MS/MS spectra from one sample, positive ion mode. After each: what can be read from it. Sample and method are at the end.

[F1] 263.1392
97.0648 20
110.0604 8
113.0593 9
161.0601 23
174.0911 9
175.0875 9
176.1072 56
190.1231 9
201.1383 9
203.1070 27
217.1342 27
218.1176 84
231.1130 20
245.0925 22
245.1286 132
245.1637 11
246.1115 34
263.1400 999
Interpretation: The ion is C14H19N2O3+. RT = 2.4 min.
Peak assignments: m/z 263.1400 C14H19N2O3+ precursor; m/z 246.1115 C14H16NO3+ (NH3 lost); m/z 245.1286 C14H17N2O2+ (H2O lost); m/z 231.1130 C13H15N2O2+ (CH4O lost); m/z 218.1176 C13H16NO2+ (CH3NO lost); m/z 217.1342 C13H17N2O+ (CH2O2 lost); m/z 203.1070 C13H15O2+ (CH4N2O lost); m/z 201.1383 C13H17N2+ (CH2O3 lost); m/z 190.1231 C12H16NO+ (C2H3NO2 lost); m/z 176.1072 C11H14NO+ (C3H5NO2 lost); m/z 175.0875 C10H11N2O+ (C4H8O2 lost); m/z 174.0911 C11H12NO+ (C3H7NO2 lost); m/z 161.0601 C10H9O2+ (C4H10N2O lost); m/z 113.0593 C6H9O2+ (C8H10N2O lost); m/z 110.0604 C6H8NO+ (C8H11NO2 lost); m/z 97.0648 C6H9O+ (C8H10N2O2 lost)

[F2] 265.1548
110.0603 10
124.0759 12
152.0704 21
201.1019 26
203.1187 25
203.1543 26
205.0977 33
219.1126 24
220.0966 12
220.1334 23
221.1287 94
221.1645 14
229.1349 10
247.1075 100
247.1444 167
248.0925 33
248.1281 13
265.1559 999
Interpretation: The ion is C14H21N2O3+. RT = 2.3 min.
Peak assignments: m/z 265.1559 C14H21N2O3+ precursor; m/z 248.1281 C14H18NO3+ (NH3 lost); m/z 247.1444 C14H19N2O2+ (H2O lost); m/z 221.1645 C13H21N2O+ (CO2 lost); m/z 221.1287 C12H17N2O2+ (C2H4O lost); m/z 220.1334 C13H18NO2+ (CH3NO lost); m/z 220.0966 C12H14NO3+ (C2H7N lost); m/z 219.1126 C12H15N2O2+ (C2H6O lost); m/z 205.0977 C11H13N2O2+ (C3H8O lost); m/z 203.1543 C13H19N2+ (CH2O3 lost); m/z 203.1187 C12H15N2O+ (C2H6O2 lost); m/z 201.1019 C12H13N2O+ (C2H8O2 lost); m/z 152.0704 C8H10NO2+ (C6H11NO lost); m/z 124.0759 C7H10NO+ (C7H11NO2 lost); m/z 110.0603 C6H8NO+ (C8H13NO2 lost)

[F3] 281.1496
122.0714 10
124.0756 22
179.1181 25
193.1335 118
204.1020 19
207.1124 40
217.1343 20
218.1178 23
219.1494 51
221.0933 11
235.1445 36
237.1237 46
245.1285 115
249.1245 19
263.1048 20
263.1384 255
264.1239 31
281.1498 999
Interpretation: The ion is C14H21N2O4+. RT = 2.3 min.
Peak assignments: m/z 281.1498 C14H21N2O4+ precursor; m/z 264.1239 C14H18NO4+ (NH3 lost); m/z 263.1384 C14H19N2O3+ (H2O lost); m/z 249.1245 C13H17N2O3+ (CH4O lost); m/z 245.1285 C14H17N2O2+ (2 H2O lost); m/z 237.1237 C12H17N2O3+ (C2H4O lost); m/z 235.1445 C13H19N2O2+ (CH2O2 lost); m/z 219.1494 C13H19N2O+ (CH2O3 lost); m/z 218.1178 C13H16NO2+ (CH5NO2 lost); m/z 217.1343 C13H17N2O+ (CH2O2 + H2O lost); m/z 207.1124 C11H15N2O2+ (C3H6O2 lost); m/z 204.1020 C12H14NO2+ (C2H7NO2 lost); m/z 193.1335 C11H17N2O+ (C3H4O3 lost); m/z 179.1181 C10H15N2O+ (C4H6O3 lost); m/z 124.0756 C7H10NO+ (C7H11NO3 lost)

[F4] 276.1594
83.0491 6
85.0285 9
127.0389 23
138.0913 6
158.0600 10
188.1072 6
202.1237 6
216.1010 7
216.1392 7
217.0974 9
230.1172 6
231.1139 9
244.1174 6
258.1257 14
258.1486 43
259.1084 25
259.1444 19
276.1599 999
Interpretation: The ion is C16H22NO3+. RT = 2.4 min.
Peak assignments: m/z 276.1599 C16H22NO3+ precursor; m/z 258.1486 C16H20NO2+ (H2O lost); m/z 258.1257 C16H18O3+•; m/z 230.1172 C14H16NO2+ (C2H6O lost); m/z 216.1392 C14H18NO+ (C2H4O2 lost); m/z 216.1010 C13H14NO2+ (C3H8O lost); m/z 188.1072 C12H14NO+ (C4H8O2 lost); m/z 158.0600 C10H8NO+ (C6H14O2 lost); m/z 138.0913 C8H12NO+ (C8H10O2 lost); m/z 127.0389 C6H7O3+ (C10H15N lost); m/z 85.0285 C4H5O2+ (C12H17NO lost); m/z 83.0491 C5H7O+ (C11H15NO2 lost)
Possible structures for C16H21NO3 [M+H]+ (probability): 0.17 Annotine, CC12CC34C5CCCN3CC=CC4(O)C1CC5OC2=O; 0.83 not listed

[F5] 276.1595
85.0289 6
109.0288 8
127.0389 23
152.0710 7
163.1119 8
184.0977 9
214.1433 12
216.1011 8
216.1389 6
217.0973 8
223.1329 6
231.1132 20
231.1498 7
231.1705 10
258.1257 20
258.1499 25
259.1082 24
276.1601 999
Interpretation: The ion is C16H22NO3+. RT = 2.3 min.
Peak assignments: m/z 276.1601 C16H22NO3+ precursor; m/z 258.1499 C16H20NO2+ (H2O lost); m/z 258.1257 C16H18O3+•; m/z 223.1329 C13H19O3+ (C3H3N lost); m/z 216.1389 C14H18NO+ (C2H4O2 lost); m/z 216.1011 C13H14NO2+ (C3H8O lost); m/z 184.0977 C9H14NO3+ (C7H8 lost); m/z 163.1119 C11H15O+ (C5H7NO2 lost); m/z 152.0710 C8H10NO2+ (C8H12O lost); m/z 127.0389 C6H7O3+ (C10H15N lost); m/z 109.0288 C6H5O2+ (C10H17NO lost); m/z 85.0289 C4H5O2+ (C12H17NO lost)

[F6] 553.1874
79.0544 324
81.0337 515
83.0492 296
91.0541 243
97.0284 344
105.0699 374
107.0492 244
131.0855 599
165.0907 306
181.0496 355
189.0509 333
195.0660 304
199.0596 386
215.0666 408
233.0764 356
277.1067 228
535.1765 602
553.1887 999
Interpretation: Best formula C21H32N2O15 as [M+H]+; not identified further. RT = 2.3 min.
Peak assignments: m/z 553.1887 C21H33N2O15+ precursor; m/z 535.1765 C21H31N2O14+ (H2O lost); m/z 277.1067 C15H17O5+; m/z 233.0764 C8H13N2O6+; m/z 215.0666 C8H11N2O5+; m/z 199.0596 C9H11O5+; m/z 195.0660 C10H11O4+; m/z 189.0509 C6H9N2O5+; m/z 181.0496 C9H9O4+; m/z 165.0907 C10H13O2+; m/z 131.0855 C10H11+; m/z 107.0492 C7H7O+; m/z 105.0699 C8H9+; m/z 97.0284 C5H5O2+; m/z 91.0541 C7H7+; m/z 83.0492 C5H7O+; m/z 81.0337 C5H5O+; m/z 79.0544 C6H7+

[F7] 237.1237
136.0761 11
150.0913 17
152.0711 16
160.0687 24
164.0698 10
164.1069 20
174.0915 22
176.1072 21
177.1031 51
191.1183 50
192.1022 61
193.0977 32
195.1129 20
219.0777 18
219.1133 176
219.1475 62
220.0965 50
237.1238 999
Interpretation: The ion is C12H17N2O3+. RT = 2.3 min.
Peak assignments: m/z 237.1238 C12H17N2O3+ precursor; m/z 220.0965 C12H14NO3+ (NH3 lost); m/z 219.1133 C12H15N2O2+ (H2O lost); m/z 195.1129 C10H15N2O2+ (C2H2O lost); m/z 193.0977 C10H13N2O2+ (C2H4O lost); m/z 192.1022 C11H14NO2+ (CH3NO lost); m/z 191.1183 C11H15N2O+ (CH2O2 lost); m/z 177.1031 C10H13N2O+ (C2H4O2 lost); m/z 176.1072 C11H14NO+ (CH3NO2 lost); m/z 174.0915 C11H12NO+ (CH5NO2 lost); m/z 164.1069 C10H14NO+ (C2H3NO2 lost); m/z 164.0698 C9H10NO2+ (C3H7NO lost); m/z 152.0711 C8H10NO2+ (C4H7NO lost); m/z 150.0913 C9H12NO+ (C3H5NO2 lost); m/z 136.0761 C8H10NO+ (C4H7NO2 lost)

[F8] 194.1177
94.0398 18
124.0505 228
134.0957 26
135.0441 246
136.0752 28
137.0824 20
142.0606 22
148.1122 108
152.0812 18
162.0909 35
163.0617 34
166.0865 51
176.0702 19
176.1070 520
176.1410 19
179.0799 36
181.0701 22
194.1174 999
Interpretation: Likely formula C11H15NO2 ([M+H]+, ion C11H16NO2+). RT = 2.3 min.
Peak assignments: m/z 194.1174 C11H16NO2+ precursor; m/z 176.1070 C11H14NO+ (H2O lost); m/z 166.0865 C9H12NO2+ (C2H4 lost); m/z 162.0909 C10H12NO+ (CH4O lost); m/z 148.1122 C10H14N+ (CH2O2 lost); m/z 136.0752 C8H10NO+ (C3H6O lost); m/z 135.0441 C8H7O2+ (C3H9N lost); m/z 134.0957 C9H12N+ (C2H4O2 lost)

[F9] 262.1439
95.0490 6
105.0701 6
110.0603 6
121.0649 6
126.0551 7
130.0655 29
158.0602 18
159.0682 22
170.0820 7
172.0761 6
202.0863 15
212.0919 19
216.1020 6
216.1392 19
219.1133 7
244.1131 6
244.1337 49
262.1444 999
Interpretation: The ion is C15H20NO3+. RT = 2.3 min.
Peak assignments: m/z 262.1444 C15H20NO3+ precursor; m/z 244.1337 C15H18NO2+ (H2O lost); m/z 216.1392 C14H18NO+ (CH2O2 lost); m/z 216.1020 C13H14NO2+ (C2H6O lost); m/z 202.0863 C12H12NO2+ (C3H8O lost); m/z 172.0761 C11H10NO+ (C4H10O2 lost); m/z 170.0820 C8H12NO3+ (C7H8 lost); m/z 159.0682 C10H9NO+•; m/z 158.0602 C10H8NO+ (C5H12O2 lost); m/z 130.0655 C9H8N+ (C6H12O3 lost); m/z 126.0551 C6H8NO2+ (C9H12O lost); m/z 121.0649 C8H9O+ (C7H11NO2 lost); m/z 110.0603 C6H8NO+ (C9H12O2 lost); m/z 105.0701 C8H9+ (C7H11NO3 lost); m/z 95.0490 C6H7O+ (C9H13NO2 lost)

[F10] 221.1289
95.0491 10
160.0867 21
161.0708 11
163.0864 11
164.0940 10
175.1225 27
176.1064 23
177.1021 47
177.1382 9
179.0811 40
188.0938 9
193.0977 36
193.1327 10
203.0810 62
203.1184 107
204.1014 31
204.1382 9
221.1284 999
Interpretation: The ion is C12H17N2O2+. RT = 2.3 min.
Peak assignments: m/z 221.1284 C12H17N2O2+ precursor; m/z 204.1014 C12H14NO2+ (NH3 lost); m/z 203.1184 C12H15N2O+ (H2O lost); m/z 193.1327 C11H17N2O+ (CO lost); m/z 193.0977 C10H13N2O2+ (C2H4 lost); m/z 179.0811 C9H11N2O2+ (C3H6 lost); m/z 177.1382 C11H17N2+ (CO2 lost); m/z 177.1021 C10H13N2O+ (C2H4O lost); m/z 176.1064 C11H14NO+ (CH3NO lost); m/z 175.1225 C11H15N2+ (CH2O2 lost); m/z 163.0864 C9H11N2O+ (C3H6O lost); m/z 161.0708 C9H9N2O+ (C3H8O lost); m/z 95.0491 C6H7O+ (C6H10N2O lost)

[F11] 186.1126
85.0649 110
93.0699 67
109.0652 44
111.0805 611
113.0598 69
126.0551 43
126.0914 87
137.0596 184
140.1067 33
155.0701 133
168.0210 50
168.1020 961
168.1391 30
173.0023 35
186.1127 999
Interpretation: The ion is C9H16NO3+. RT = 2.4 min.
Peak assignments: m/z 186.1127 C9H16NO3+ precursor; m/z 168.1020 C9H14NO2+ (H2O lost); m/z 155.0701 C8H11O3+ (CH5N lost); m/z 137.0596 C8H9O2+ (CH7NO lost); m/z 126.0914 C7H12NO+ (C2H4O2 lost); m/z 126.0551 C6H8NO2+ (C3H8O lost); m/z 113.0598 C6H9O2+ (C3H7NO lost); m/z 111.0805 C7H11O+ (C2H5NO2 lost); m/z 109.0652 C7H9O+ (C2H7NO2 lost); m/z 93.0699 C7H9+ (C2H7NO3 lost); m/z 85.0649 C5H9O+ (C4H7NO2 lost)

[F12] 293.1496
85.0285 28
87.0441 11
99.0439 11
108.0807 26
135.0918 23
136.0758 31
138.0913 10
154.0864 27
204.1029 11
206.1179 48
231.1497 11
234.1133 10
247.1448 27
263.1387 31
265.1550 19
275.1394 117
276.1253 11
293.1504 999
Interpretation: Likely formula C15H20N2O4 ([M+H]+, ion C15H21N2O4+). RT = 2.3 min.
Peak assignments: m/z 293.1504 C15H21N2O4+ precursor; m/z 275.1394 C15H19N2O3+ (H2O lost); m/z 265.1550 C14H21N2O3+ (CO lost); m/z 263.1387 C14H19N2O3+ (CH2O lost); m/z 247.1448 C14H19N2O2+ (CH2O2 lost); m/z 234.1133 C13H16NO3+ (C2H5NO lost); m/z 231.1497 C14H19N2O+ (CH2O3 lost); m/z 206.1179 C12H16NO2+ (C3H5NO2 lost); m/z 204.1029 C12H14NO2+ (C3H7NO2 lost); m/z 154.0864 C8H12NO2+ (C7H9NO2 lost); m/z 138.0913 C8H12NO+ (C7H9NO3 lost); m/z 136.0758 C8H10NO+ (C7H11NO3 lost); m/z 108.0807 C7H10N+ (C8H11NO4 lost); m/z 99.0439 C5H7O2+ (C10H14N2O2 lost); m/z 87.0441 C4H7O2+; m/z 85.0285 C4H5O2+
Possible structures for C15H20N2O4 [M+H]+ (probability): 0.30 Epiderstatin, CC1CC(C)C(O)=NC1=CC(=O)CC1CC(=O)N=C(O)C1; 0.04 CC1CC(C)C(O)=C(C(=N)CC2CC(=O)NC(=O)C2)C1=O; 0.04 Bripiodionen, CC(C)C1OC(=C2C(=O)C(CC(N)=O)N=C2O)C=CC1C; 0.04 CC1(C)CC(=N)C(C(=O)CC2CC(=O)NC(=O)C2)C(=O)C1; 0.04 CC1(C)CC(=O)C(C(=N)CC2CC(=O)NC(=O)C2)=C(O)C1; 0.54 not listed

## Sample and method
Source given for the study: environmental samples
Mass spectrometer: Q Exactive
Material: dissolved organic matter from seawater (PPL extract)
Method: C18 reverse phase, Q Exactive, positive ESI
Extract: solid phase extraction (PPL), methanol
Dataset: Lab ETNP 2017 and 2018
